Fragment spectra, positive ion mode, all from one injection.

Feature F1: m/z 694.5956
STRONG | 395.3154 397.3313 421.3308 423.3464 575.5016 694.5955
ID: Likely formula C42H76O6 ([M+NH4]+, ion C42H80NO6+). Likely class: Glycerolipids. RT 8.6 min.
Peak assignments: 694.5955 = C42H80NO6+ (precursor); 575.5016 = C37H67O4+; 423.3464 = C26H47O4+; 421.3308 = C26H45O4+; 397.3313 = C24H45O4+; 395.3154 = C24H43O4+

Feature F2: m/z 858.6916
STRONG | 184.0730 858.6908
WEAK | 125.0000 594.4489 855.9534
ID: [M+H]+ of PC 41:1, C49H96NO8P. RT 8.9 min.
Peak assignments: 858.6908 = C49H97NO8P+ (precursor); 594.4489 = C31H65NO7P+; 184.0730 = C5H15NO4P+; 125.0000 = C2H6O4P+

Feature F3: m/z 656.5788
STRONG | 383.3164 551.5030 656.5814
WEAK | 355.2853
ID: Likely formula C39H74O6 ([M+NH4]+, ion C39H78NO6+). Likely class: Glycerolipids. RT 8.8 min.
Peak assignments: 656.5814 = C39H78NO6+ (precursor); 551.5030 = C35H67O4+; 383.3164 = C23H43O4+; 355.2853 = C21H39O4+

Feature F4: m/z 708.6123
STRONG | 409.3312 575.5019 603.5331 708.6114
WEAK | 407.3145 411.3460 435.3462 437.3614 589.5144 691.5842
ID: triacylglycerol; TG 40:2; C43H78O6; [M+NH4]+. RT 8.8 min.
Peak assignments: 708.6114 = C43H82NO6+ (precursor); 691.5842 = C43H79O6+ (loss of NH3); 603.5331 = C39H71O4+; 575.5019 = C37H67O4+; 437.3614 = C27H49O4+; 435.3462 = C27H47O4+; 411.3460 = C25H47O4+; 409.3312 = C25H45O4+; 407.3145 = C25H43O4+

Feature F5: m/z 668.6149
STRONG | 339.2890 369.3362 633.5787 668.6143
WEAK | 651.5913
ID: [M+NH4]+ of DG 18:1_20:0, C41H78O5 (rule-based lipid annotation). RT 8.9 min.
Peak assignments: 668.6143 = C41H82NO5+ (precursor); 651.5913 = C41H79O5+ (loss of NH3); 633.5787 = C41H77O4+ (loss of H2O + NH3); 369.3362 = C23H45O3+; 339.2890 = C21H39O3+

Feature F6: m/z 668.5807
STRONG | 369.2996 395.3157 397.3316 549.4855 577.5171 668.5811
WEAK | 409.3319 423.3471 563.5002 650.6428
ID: Ion formula probably C40H78NO6+. RT 8.6 min.
Peak assignments: 668.5811 = C40H78NO6+ (precursor); 577.5171 = C37H69O4+ (loss of C3H9NO2); 549.4855 = C35H65O4+; 423.3471 = C26H47O4+; 409.3319 = C25H45O4+; 397.3316 = C24H45O4+; 395.3157 = C24H43O4+; 369.2996 = C22H41O4+

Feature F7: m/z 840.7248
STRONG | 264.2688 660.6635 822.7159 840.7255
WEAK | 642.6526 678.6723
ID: Likely formula C50H97NO8 ([M+H]+, ion C50H98NO8+). Likely class: Sphingolipids. RT 8.8 min.
Peak assignments: 840.7255 = C50H98NO8+ (precursor); 822.7159 = C50H96NO7+ (loss of H2O); 660.6635 = C44H86NO2+; 642.6526 = C44H84NO+; 264.2688 = C18H34N+

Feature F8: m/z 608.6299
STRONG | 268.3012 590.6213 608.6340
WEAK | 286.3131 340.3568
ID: Likely formula C40H81NO2 ([M+H]+, ion C40H82NO2+). Likely class: Fatty Acyls. RT 8.9 min.
Peak assignments: 608.6340 = C40H82NO2+ (precursor); 590.6213 = C40H80NO+ (loss of H2O); 340.3568 = C22H46NO+; 268.3012 = C18H38N+
Ranked candidates for C40H81NO2 [M+H]+: N-[(2S,3R)-3-hydroxyoctadecan-2-yl]docosanamide, CCCCCCCCCCCCCCCCCCCCCC(=O)NC(C)C(O)CCCCCCCCCCCCCCC: 30%; CCCCCCCCCCCCCCCCCCCCCC(=O)NC(CO)CCCCCCCCCCCCCCCC (in silico): 5%; none of these: 65%

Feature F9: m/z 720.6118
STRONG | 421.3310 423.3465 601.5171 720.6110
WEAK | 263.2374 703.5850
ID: Likely formula C44H78O6 ([M+NH4]+, ion C44H82NO6+). Likely class: Glycerolipids. RT 8.7 min.
Peak assignments: 720.6110 = C44H82NO6+ (precursor); 703.5850 = C44H79O6+ (loss of NH3); 601.5171 = C39H69O4+; 423.3465 = C26H47O4+; 421.3310 = C26H45O4+; 263.2374 = C18H31O+

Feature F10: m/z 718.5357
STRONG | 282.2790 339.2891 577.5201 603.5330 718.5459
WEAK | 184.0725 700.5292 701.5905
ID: The ion is C39H77NO8P+. Likely class: Glycerophospholipids. RT 8.8 min.
Peak assignments: 718.5459 = C39H77NO8P+ (precursor); 700.5292 = C39H75NO7P+ (loss of H2O); 577.5201 = C37H69O4+; 339.2891 = C21H39O3+; 282.2790 = C18H36NO+; 184.0725 = C5H15NO4P+

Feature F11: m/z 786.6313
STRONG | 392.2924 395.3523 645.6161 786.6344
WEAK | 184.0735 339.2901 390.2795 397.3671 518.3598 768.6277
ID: The ion is C45H89NO7P+. Likely class: Glycerophospholipids. RT 8.7 min.
Peak assignments: 786.6344 = C45H89NO7P+ (precursor); 768.6277 = C45H87NO6P+ (loss of H2O); 645.6161 = C43H81O3+; 518.3598 = C27H53NO6P+; 397.3671 = C25H49O3+; 395.3523 = C25H47O3+; 392.2924 = C20H43NO4P+; 339.2901 = C21H39O3+; 184.0735 = C5H15NO4P+

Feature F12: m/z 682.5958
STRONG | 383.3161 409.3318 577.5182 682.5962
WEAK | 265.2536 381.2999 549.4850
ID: Level 3: TG 38:1 | C41H76O6 | [M+NH4]+. Sum composition; the individual chains are not resolved. RT 8.8 min.
Peak assignments: 682.5962 = C41H80NO6+ (precursor); 577.5182 = C37H69O4+; 409.3318 = C25H45O4+; 383.3161 = C23H43O4+; 381.2999 = C23H41O4+; 265.2536 = C18H33O+

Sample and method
Sample origin: Mus musculus
Health: diabetic
Material: sciatic nerve
Genotype: db/db
Enos background: +/+
Title: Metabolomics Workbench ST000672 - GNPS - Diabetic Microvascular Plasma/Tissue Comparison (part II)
